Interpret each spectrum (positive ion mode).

{"id": "S1", "selectedIonMz": 249.1084, "precursorCharge": "1+", "masses": [116.0708, 160.0608, 249.1086, 132.0657], "heights": [100, 19, 15, 11], "assignment": ["C5H10NO2+ (loss of C4H7NO4)", "C6H10NO4+ (loss of C3H7NO2)", "C9H17N2O6+ (precursor)", "C5H10NO3+ (loss of C4H7NO3)"]}
Call: Likely formula C9H16N2O6 ([M+H]+, ion C9H17N2O6+). Likely class: Carboxylic acids and derivatives. Confidence 1.00. RT = 23 s.
Ranked candidates for C9H16N2O6 [M+H]+: 0.49 2-[2-[bis(carboxymethyl)amino]ethyl-methylamino]acetic acid, CN(CCN(CC(=O)O)CC(=O)O)CC(=O)O; 0.06 CC(NCCN(CC(=O)O)CC(=O)O)C(=O)O (in silico); 0.45 none of these

{"id": "S2", "selectedIonMz": 192.0656, "precursorCharge": "1+", "masses": [146.0603, 174.0553, 150.0553, 94.0654, 99.0078, 192.0658, 104.0496, 132.0449, 164.0710], "heights": [100, 32, 31, 29, 16, 14, 12, 11, 5], "assignment": ["C9H8NO+ (loss of CH2O2)", "C10H8NO2+ (loss of H2O)", "C8H8NO2+ (loss of C2H2O)", "C6H8N+ (loss of C4H2O3)", "C4H3O3+ (loss of C6H7N)", "C10H10NO3+ (precursor)", "C7H6N+ (loss of C3H4O3)", "C8H6NO+ (loss of C2H4O2)", "C9H10NO2+ (loss of CO)"]}
Call: The ion is C10H10NO3+. Confidence 1.00. RT = 29 s

{"id": "S3", "selectedIonMz": 275.1432, "precursorCharge": "1+", "masses": [275.1430, 212.1107, 154.1229, 132.0115, 258.1165, 135.0806, 97.0109, 169.0684, 195.0843, 86.0062, 229.1376, 230.1212, 151.0576, 93.0700], "heights": [100, 47, 45, 44, 38, 24, 20, 19, 18, 18, 15, 15, 13, 11], "assignment": ["C12H23N2O3S+ (precursor)", "C11H18NOS+ (loss of CH5NO2)", "C9H16NO+ (loss of C3H7NO2S)", "C4H6NO2S+ (loss of C8H17NO)", "C12H20NO3S+ (loss of NH3)", "C9H11O+ (loss of C3H12N2O2S)", "C5H5S+ (loss of C7H18N2O3)", "C9H13OS+ (loss of C3H10N2O2)", "C11H15OS+ (loss of CH8N2O2)", "C3H4NS+ (loss of C9H19NO3)", "C11H21N2OS+ (loss of CH2O2)", "C11H20NO2S+ (loss of CH3NO)", "C9H11S+ (loss of C3H12N2O3)", "C7H9+ (loss of C5H14N2O3S)"]}
Call: Likely formula C12H22N2O3S ([M+H]+, ion C12H23N2O3S+). Likely class: Carboxylic acids and derivatives. Confidence 0.81. RT = 108 s.
Ranked candidates for C12H22N2O3S [M+H]+: 0.13 NC(=O)CCCCCCCC1NC(C(=O)O)CS1 (in silico); 0.87 none of these

{"id": "S4", "selectedIonMz": 332.1648, "precursorCharge": "1+", "masses": [332.1649, 154.1231, 212.1110, 137.0964, 97.0109, 169.0687, 229.1366, 195.0835, 315.1379, 240.1059, 298.1115, 229.1571, 86.0061, 179.0489], "heights": [100, 42, 38, 34, 25, 23, 20, 19, 17, 16, 16, 15, 15, 11], "assignment": ["C14H26N3O4S+ (precursor)", "C9H16NO+ (loss of C5H10N2O3S)", "C11H18NOS+ (loss of C3H8N2O3)", "C9H13O+ (loss of C5H13N3O3S)", "C5H5S+", "C9H13OS+ (loss of C5H13N3O3)", "C11H21N2OS+ (loss of C3H5NO3)", "C11H15OS+ (loss of C3H11N3O3)", "C14H23N2O4S+ (loss of NH3)", "C12H18NO2S+ (loss of C2H8N2O2)", "", "C14H19N3+•", "C3H4NS+", ""]}
Call: Level 4: C14H25N3O4S | [M+H]+. RT = 112 s

{"id": "S5", "selectedIonMz": 170.1180, "precursorCharge": "1+", "masses": [97.1014, 107.0858, 125.0964, 170.1179, 83.0859, 124.1123, 135.0806, 79.0546, 55.0549, 142.1229, 93.0702, 67.0547, 153.0913, 81.0702], "heights": [100, 95, 90, 69, 69, 58, 47, 43, 40, 29, 25, 25, 19, 15], "assignment": ["C7H13+ (loss of C2H3NO2)", "C8H11+ (loss of CH5NO2)", "C8H13O+ (loss of CH3NO)", "C9H16NO2+ (precursor)", "C6H11+ (loss of C3H5NO2)", "C8H14N+ (loss of CH2O2)", "C9H11O+ (loss of H2O + NH3)", "C6H7+ (loss of C3H9NO2)", "C4H7+ (loss of C5H9NO2)", "", "C7H9+ (loss of C2H7NO2)", "C5H7+ (loss of C4H9NO2)", "", "C6H9+ (loss of C3H7NO2)"]}
Call: Level 3: related to the [M+H-H2O]+ ion of Azelaic acid, O=C(O)CCCCCCCC(=O)O, with +HN -O (-0.9840 Da). That gives C9H16NO2+. The scaffold is a hypothesis. RT = 113 s

{"id": "S6", "selectedIonMz": 152.1075, "precursorCharge": "1+", "masses": [79.0546, 124.1123, 107.0857, 82.0655, 67.0547, 81.0702, 93.0702, 135.0809, 58.0658, 55.0549, 152.1071, 83.0857, 111.9686, 91.0544], "heights": [100, 51, 46, 38, 26, 22, 18, 16, 14, 12, 10, 10, 8, 8], "assignment": ["C6H7+ (loss of C3H7NO)", "C8H14N+ (loss of CO)", "C8H11+ (loss of CH3NO)", "C5H8N+ (loss of C4H6O)", "C5H7+ (loss of C4H7NO)", "C6H9+ (loss of C3H5NO)", "C7H9+ (loss of C2H5NO)", "C9H11O+ (loss of NH3)", "C3H8N+ (loss of C6H6O)", "C4H7+ (loss of C5H7NO)", "C9H14NO+ (precursor)", "C6H11+ (loss of C3H3NO)", "", "C7H7+ (loss of C2H7NO)"]}
Call: The ion is C9H14NO+. Confidence 0.99. RT = 114 s

{"id": "S7", "selectedIonMz": 165.0763, "precursorCharge": "1+", "masses": [69.0340, 137.0967, 83.0495, 85.0287, 129.0547, 111.0443, 109.1013, 103.0392, 57.0341, 61.0290, 71.0496, 55.0548, 147.0797, 147.0668], "heights": [100, 43, 40, 33, 20, 18, 18, 15, 14, 12, 9, 8, 8, 7], "assignment": ["C4H5O+ (loss of C2H8O4)", "", "C5H7O+ (loss of CH6O4)", "C4H5O2+ (loss of C2H8O3)", "C6H9O3+ (loss of 2 H2O)", "C6H7O2+ (loss of 3 H2O)", "", "C4H7O3+ (loss of C2H6O2)", "C3H5O+ (loss of C3H8O4)", "C2H5O2+ (loss of C4H8O3)", "C4H7O+ (loss of C2H6O4)", "C4H7+ (loss of C2H6O5)", "", ""]}
Call: Likely formula C6H12O5 ([M+H]+, ion C6H13O5+). Confidence 0.96. RT = 124 s

{"id": "S8", "selectedIonMz": 183.0787, "precursorCharge": "1+", "masses": [98.9844, 127.0157, 155.0470], "heights": [100, 39, 12], "assignment": ["H4O4P+ (loss of C6H12)", "C2H8O4P+ (loss of C4H8)", "C4H12O4P+ (loss of C2H4)"]}
Call: C6H15O4P, seen as [M+H]+; assigned to Triethyl phosphate, CCOP(=O)(OCC)OCC. Likely class: Organic phosphoric acids and derivatives. Confidence 0.98. RT = 132 s.
Ranked candidates for C6H15O4P [M+H]+: 0.98 Triethyl phosphate, CCOP(=O)(OCC)OCC; 0.02 none of these

{"id": "S9", "selectedIonMz": 227.2013, "precursorCharge": "1+", "masses": [227.2010, 95.0858, 81.0701, 109.1015, 67.0547, 93.0701, 135.1172, 83.0858, 71.0495, 121.1012, 69.0704, 149.1337, 107.0863, 97.1012], "heights": [100, 47, 32, 31, 21, 17, 16, 16, 12, 12, 11, 11, 11, 10], "assignment": ["C14H27O2+ (precursor)", "C7H11+ (loss of C7H16O2)", "C6H9+ (loss of C8H18O2)", "C8H13+ (loss of C6H14O2)", "C5H7+ (loss of C9H20O2)", "C7H9+ (loss of C7H18O2)", "", "C6H11+ (loss of C8H16O2)", "C4H7O+ (loss of C10H20O)", "C9H13+ (loss of C5H14O2)", "C5H9+ (loss of C9H18O2)", "C11H17+ (loss of C3H10O2)", "C8H11+ (loss of C6H16O2)", "C7H13+ (loss of C7H14O2)"]}
Call: Likely formula C14H26O2 ([M+H]+, ion C14H27O2+). Confidence 0.90. RT = 283 s.
Ranked candidates for C14H26O2 [M+H]+: 0.06 oxacyclopentadecan-8-one, O=C1CCCCCCCOCCCCCC1; 0.05 14-hydroxytetradec-9-en-2-one, CC(=O)CCCCCCC=CCCCCO; 0.04 tetradeca-5,9-diene-1,14-diol, OCCCCC=CCCC=CCCCCO; 0.85 none of these

{"id": "S10", "selectedIonMz": 480.3097, "precursorCharge": "1+", "masses": [339.2901, 62.0605, 69.0702, 83.0859, 308.2963, 271.9666, 155.0121, 371.1515, 98.8644, 92.8911, 143.1373, 55.9344], "heights": [100, 31, 13, 9, 8, 7, 6, 6, 6, 5, 5, 5], "assignment": ["C21H39O3+ (loss of C2H8NO4P)", "C2H8NO+", "C5H9+", "C6H11+", "C20H38NO+ (loss of C3H9O6P)", "", "", "", "", "", "", ""]}
Call: Level 3: LPE 18:1 | C23H46NO7P | [M+H]+. RT = 325 s

{"id": "S11", "selectedIonMz": 255.2323, "precursorCharge": "1+", "masses": [255.2322, 95.0858, 81.0702, 109.1014, 97.1014, 69.0704, 83.0858, 123.1170, 195.1382, 135.1168, 51.9406, 209.8918, 93.0696, 55.0548], "heights": [100, 36, 34, 25, 16, 16, 15, 14, 11, 11, 10, 9, 8, 8], "assignment": ["C16H31O2+ (precursor)", "C7H11+ (loss of C9H20O2)", "C6H9+ (loss of C10H22O2)", "C8H13+ (loss of C8H18O2)", "C7H13+ (loss of C9H18O2)", "C5H9+ (loss of C11H22O2)", "C6H11+ (loss of C10H20O2)", "C9H15+ (loss of C7H16O2)", "", "C10H15+ (loss of C6H16O2)", "", "", "C7H9+ (loss of C9H22O2)", "C4H7+"]}
Call: The ion is C16H31O2+. Confidence 1.00. RT = 346 s

{"id": "S12", "selectedIonMz": 294.2433, "precursorCharge": "1+", "masses": [179.1433, 277.2165, 57.0705, 127.1120, 95.0495, 151.1120, 133.1014, 294.2451, 109.1014, 95.0857, 67.0546, 83.0857, 193.1590], "heights": [100, 44, 27, 16, 13, 9, 9, 6, 5, 5, 4, 4, 4], "assignment": ["C12H19O+ (loss of C6H13NO)", "C18H29O2+ (loss of NH3)", "C4H9+", "C8H15O+ (loss of C10H17NO)", "C6H7O+ (loss of C12H25NO)", "C10H15O+ (loss of C8H17NO)", "C10H13+ (loss of C8H19NO2)", "C18H32NO2+ (precursor)", "C8H13+ (loss of C10H19NO2)", "C7H11+ (loss of C11H21NO2)", "C5H7+", "C6H11+", "C13H21O+ (loss of C5H11NO)"]}
Call: The ion is C18H32NO2+. Confidence 0.99. RT = 359 s

{"id": "S13", "selectedIonMz": 269.2481, "precursorCharge": "1+", "masses": [269.2480, 95.0859, 81.0702, 109.1016, 83.0858, 69.0703, 97.1015, 55.0549, 67.0547, 137.1325, 123.1172, 107.0861, 149.1329, 113.9639], "heights": [100, 42, 31, 23, 22, 21, 14, 11, 10, 8, 8, 6, 6, 5], "assignment": ["C17H33O2+ (precursor)", "C7H11+ (loss of C10H22O2)", "C6H9+ (loss of C11H24O2)", "C8H13+ (loss of C9H20O2)", "C6H11+ (loss of C11H22O2)", "C5H9+", "C7H13+ (loss of C10H20O2)", "C4H7+", "C5H7+", "C10H17+ (loss of C7H16O2)", "C9H15+ (loss of C8H18O2)", "C8H11+ (loss of C9H22O2)", "", ""]}
Call: The ion is C17H33O2+. Confidence 1.00. RT = 362 s

{"id": "S14", "selectedIonMz": 415.3577, "precursorCharge": "1+", "masses": [415.3581, 119.0858, 81.0703, 105.0703, 133.1014, 95.0857, 397.3461, 121.1013, 145.1020, 173.1333, 131.0857, 67.0546, 161.1329, 109.1019], "heights": [100, 40, 17, 16, 13, 13, 11, 11, 11, 10, 9, 9, 9, 9], "assignment": ["C28H47O2+ (precursor)", "C9H11+", "C6H9+", "C8H9+", "C10H13+", "C7H11+", "C28H45O+ (loss of H2O)", "C9H13+", "C11H13+", "C13H17+", "C10H11+", "C5H7+", "C12H17+", "C8H13+"]}
Call: The ion is C28H47O2+. Confidence 0.95. RT = 385 s

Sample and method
Organism: Homo sapiens
MS platform: Q Exactive
Study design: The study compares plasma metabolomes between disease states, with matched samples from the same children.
Run details: extract: methanol-water 4:1; clinical group: Kawasaki disease, acute illness; method: C18 reverse phase, positive mode, Q Exactive; material: blood plasma
Data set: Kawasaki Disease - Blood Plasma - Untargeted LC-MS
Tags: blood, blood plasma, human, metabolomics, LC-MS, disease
